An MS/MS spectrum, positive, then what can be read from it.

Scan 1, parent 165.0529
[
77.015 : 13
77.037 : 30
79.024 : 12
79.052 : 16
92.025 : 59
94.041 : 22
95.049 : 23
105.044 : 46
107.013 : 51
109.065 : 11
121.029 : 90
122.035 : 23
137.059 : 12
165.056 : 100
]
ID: The ion is C9H9O3+. Estimated probability 1.00. RT = 151 s

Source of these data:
Mass spectrometer: Maxis II HD Bruker q-TOF
Sample: run type: standard
Dataset: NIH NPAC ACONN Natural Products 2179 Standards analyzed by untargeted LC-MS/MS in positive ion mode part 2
